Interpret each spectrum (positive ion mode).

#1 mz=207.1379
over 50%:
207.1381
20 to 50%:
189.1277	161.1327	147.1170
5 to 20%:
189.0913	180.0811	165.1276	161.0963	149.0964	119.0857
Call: The ion is C13H19O2+. Observed at 894 s.
Peak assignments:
m/z 207.1381 C13H19O2+ (precursor)
m/z 189.1277 C13H17O+
m/z 165.1276 C11H17O+
m/z 161.1327 C12H17+
m/z 161.0963 C11H13O+
m/z 149.0964 C10H13O+
m/z 147.1170 C11H15+
m/z 119.0857 C9H11+

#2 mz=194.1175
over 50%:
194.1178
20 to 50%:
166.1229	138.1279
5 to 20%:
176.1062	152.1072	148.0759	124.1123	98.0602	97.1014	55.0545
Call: The ion is C11H16NO2+. Observed at 894 s.
Peak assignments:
m/z 194.1178 C11H16NO2+ (precursor)
m/z 166.1229 C10H16NO+
m/z 152.1072 C9H14NO+
m/z 148.0759 C9H10NO+
m/z 138.1279 C9H16N+
m/z 124.1123 C8H14N+
m/z 98.0602 C5H8NO+
m/z 97.1014 C7H13+
m/z 55.0545 C4H7+

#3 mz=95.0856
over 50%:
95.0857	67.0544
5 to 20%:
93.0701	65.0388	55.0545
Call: The ion is C7H11+. Observed at 896 s.
Peak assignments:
m/z 95.0857 C7H11+ (precursor)
m/z 67.0544 C5H7+
m/z 65.0388 C5H5+
m/z 55.0545 C4H7+

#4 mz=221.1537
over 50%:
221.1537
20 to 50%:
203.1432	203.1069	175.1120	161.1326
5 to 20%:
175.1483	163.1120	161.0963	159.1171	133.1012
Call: The ion is C14H21O2+. Observed at 899 s.
Peak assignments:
m/z 221.1537 C14H21O2+ (precursor)
m/z 203.1432 C14H19O+
m/z 175.1483 C13H19+
m/z 175.1120 C12H15O+
m/z 163.1120 C11H15O+
m/z 161.1326 C12H17+
m/z 161.0963 C11H13O+
m/z 159.1171 C12H15+
m/z 133.1012 C10H13+

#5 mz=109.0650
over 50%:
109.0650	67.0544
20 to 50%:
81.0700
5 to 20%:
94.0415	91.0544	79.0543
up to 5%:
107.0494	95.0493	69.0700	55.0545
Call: The ion is C7H9O+. Observed at 899 s.
Peak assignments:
m/z 109.0650 C7H9O+ (precursor)
m/z 94.0415 C6H6O+•
m/z 91.0544 C7H7+
m/z 81.0700 C6H9+
m/z 79.0543 C6H7+
m/z 67.0544 C5H7+
m/z 55.0545 C4H7+

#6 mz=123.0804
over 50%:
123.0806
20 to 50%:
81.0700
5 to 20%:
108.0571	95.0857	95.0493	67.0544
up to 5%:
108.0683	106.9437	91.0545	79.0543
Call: The ion is C8H11O+. Class: Phenols. Observed at 902 s.
Peak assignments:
m/z 123.0806 C8H11O+ (precursor)
m/z 108.0571 C7H8O+•
m/z 95.0857 C7H11+
m/z 95.0493 C6H7O+
m/z 91.0545 C7H7+
m/z 81.0700 C6H9+
m/z 79.0543 C6H7+
m/z 67.0544 C5H7+

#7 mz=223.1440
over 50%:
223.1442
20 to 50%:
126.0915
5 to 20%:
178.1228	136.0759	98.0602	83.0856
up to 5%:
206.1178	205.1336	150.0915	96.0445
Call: The ion is C12H19N2O2+. Observed at 904 s.
Peak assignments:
m/z 223.1442 C12H19N2O2+ (precursor)
m/z 206.1178 C12H16NO2+
m/z 205.1336 C12H17N2O+
m/z 178.1228 C11H16NO+
m/z 150.0915 C9H12NO+
m/z 136.0759 C8H10NO+
m/z 126.0915 C7H12NO+
m/z 98.0602 C5H8NO+
m/z 96.0445 C5H6NO+
m/z 83.0856 C6H11+

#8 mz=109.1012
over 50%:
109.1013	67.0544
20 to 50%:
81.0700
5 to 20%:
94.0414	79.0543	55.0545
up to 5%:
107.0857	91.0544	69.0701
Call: The ion is C8H13+. Observed at 905 s.
Peak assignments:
m/z 109.1013 C8H13+ (precursor)
m/z 81.0700 C6H9+
m/z 79.0543 C6H7+
m/z 69.0701 C5H9+
m/z 67.0544 C5H7+
m/z 55.0545 C4H7+

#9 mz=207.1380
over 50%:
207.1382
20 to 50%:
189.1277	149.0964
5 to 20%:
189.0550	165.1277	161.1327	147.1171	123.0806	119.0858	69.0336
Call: The ion is C13H19O2+. Observed at 905 s.
Peak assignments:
m/z 207.1382 C13H19O2+ (precursor)
m/z 189.1277 C13H17O+
m/z 165.1277 C11H17O+
m/z 161.1327 C12H17+
m/z 149.0964 C10H13O+
m/z 147.1171 C11H15+
m/z 123.0806 C8H11O+
m/z 119.0858 C9H11+
m/z 69.0336 C4H5O+

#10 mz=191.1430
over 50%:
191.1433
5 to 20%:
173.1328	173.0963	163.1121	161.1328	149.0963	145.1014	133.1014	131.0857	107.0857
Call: The ion is C13H19O+. Observed at 905 s.
Peak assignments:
m/z 191.1433 C13H19O+ (precursor)
m/z 173.1328 C13H17+
m/z 163.1121 C11H15O+
m/z 161.1328 C12H17+
m/z 149.0963 C10H13O+
m/z 145.1014 C11H13+
m/z 133.1014 C10H13+
m/z 131.0857 C10H11+
m/z 107.0857 C8H11+

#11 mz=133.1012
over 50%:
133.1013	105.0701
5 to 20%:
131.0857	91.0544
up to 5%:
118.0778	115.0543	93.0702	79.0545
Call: The ion is C10H13+. Observed at 906 s.
Peak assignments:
m/z 133.1013 C10H13+ (precursor)
m/z 105.0701 C8H9+
m/z 93.0702 C7H9+
m/z 91.0544 C7H7+
m/z 79.0545 C6H7+

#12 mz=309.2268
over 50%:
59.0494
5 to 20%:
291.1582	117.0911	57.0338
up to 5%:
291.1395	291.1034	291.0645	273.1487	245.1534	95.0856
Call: Ion C15H33O6+, likely [M+H]+ of C15H32O6; structure open. Observed at 906 s.
Peak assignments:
m/z 117.0911 C6H13O2+
m/z 59.0494 C3H7O+
m/z 57.0338 C3H5O+

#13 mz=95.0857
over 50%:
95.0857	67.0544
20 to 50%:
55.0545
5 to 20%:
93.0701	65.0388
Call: The ion is C7H11+. Possibly formed in the source. Observed at 907 s.
Peak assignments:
m/z 95.0857 C7H11+ (precursor)
m/z 67.0544 C5H7+
m/z 65.0388 C5H5+
m/z 55.0545 C4H7+

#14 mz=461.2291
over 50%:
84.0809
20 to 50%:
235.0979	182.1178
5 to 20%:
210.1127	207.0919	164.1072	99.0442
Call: The ion is C25H29N6O3+. Class: Benzene and substituted derivatives. Observed at 909 s.
Peak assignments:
m/z 235.0979 C14H11N4+
m/z 210.1127 C11H16NO3+
m/z 207.0919 C14H11N2+
m/z 182.1178 C10H16NO2+
m/z 164.1072 C10H14NO+
m/z 99.0442 C5H7O2+
m/z 84.0809 C5H10N+

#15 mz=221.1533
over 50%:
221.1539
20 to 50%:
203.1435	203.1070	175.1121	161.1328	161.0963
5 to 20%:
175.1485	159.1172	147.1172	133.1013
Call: The ion is C14H21O2+. Observed at 910 s.
Peak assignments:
m/z 221.1539 C14H21O2+ (precursor)
m/z 203.1435 C14H19O+
m/z 175.1485 C13H19+
m/z 175.1121 C12H15O+
m/z 161.1328 C12H17+
m/z 161.0963 C11H13O+
m/z 159.1172 C12H15+
m/z 147.1172 C11H15+
m/z 133.1013 C10H13+

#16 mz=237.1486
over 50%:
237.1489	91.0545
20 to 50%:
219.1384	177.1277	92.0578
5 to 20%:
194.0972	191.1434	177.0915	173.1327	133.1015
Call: The ion is C14H21O3+. Observed at 912 s.
Peak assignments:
m/z 237.1489 C14H21O3+ (precursor)
m/z 219.1384 C14H19O2+
m/z 191.1434 C13H19O+
m/z 177.1277 C12H17O+
m/z 177.0915 C11H13O2+
m/z 173.1327 C13H17+
m/z 133.1015 C10H13+
m/z 91.0545 C7H7+

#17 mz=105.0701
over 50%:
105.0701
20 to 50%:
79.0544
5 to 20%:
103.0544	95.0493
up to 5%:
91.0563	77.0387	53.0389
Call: The ion is C8H9+. Observed at 914 s.
Peak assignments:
m/z 105.0701 C8H9+ (precursor)
m/z 79.0544 C6H7+
m/z 77.0387 C6H5+
m/z 53.0389 C4H5+

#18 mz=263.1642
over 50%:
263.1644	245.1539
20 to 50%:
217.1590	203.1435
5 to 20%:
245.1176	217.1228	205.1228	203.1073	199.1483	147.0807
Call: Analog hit: Terrecyclic Acid | C=C1C(=O)CC2C3CCC(C(=O)O)C12CC3(C)C | [M+H]+ | delta +14.0157 | +CH2. So [M+H]+ of C16H22O3. Treat the relationship as a lead only. Observed at 915 s.
Peak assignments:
m/z 263.1644 C16H23O3+ (precursor)
m/z 245.1539 C16H21O2+
m/z 217.1590 C15H21O+
m/z 203.1435 C14H19O+
m/z 199.1483 C15H19+
m/z 147.0807 C10H11O+

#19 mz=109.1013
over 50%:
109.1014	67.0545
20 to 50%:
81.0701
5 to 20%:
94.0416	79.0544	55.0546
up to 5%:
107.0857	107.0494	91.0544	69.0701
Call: The ion is C8H13+. Observed at 915 s.
Peak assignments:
m/z 109.1014 C8H13+ (precursor)
m/z 81.0701 C6H9+
m/z 79.0544 C6H7+
m/z 67.0545 C5H7+
m/z 55.0546 C4H7+

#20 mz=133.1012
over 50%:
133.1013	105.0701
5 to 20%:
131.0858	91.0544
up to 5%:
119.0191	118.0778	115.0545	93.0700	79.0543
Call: The ion is C10H13+. Observed at 918 s.
Peak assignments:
m/z 133.1013 C10H13+ (precursor)
m/z 105.0701 C8H9+
m/z 93.0700 C7H9+
m/z 91.0544 C7H7+
m/z 79.0543 C6H7+

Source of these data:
Mass spectrometer: Q Exactive HF
Setting: river, Luxembourg monitoring
Extract: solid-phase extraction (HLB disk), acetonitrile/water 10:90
Method: LC-HRMS Q Exactive HF, positive mode
Material: river surface water
Data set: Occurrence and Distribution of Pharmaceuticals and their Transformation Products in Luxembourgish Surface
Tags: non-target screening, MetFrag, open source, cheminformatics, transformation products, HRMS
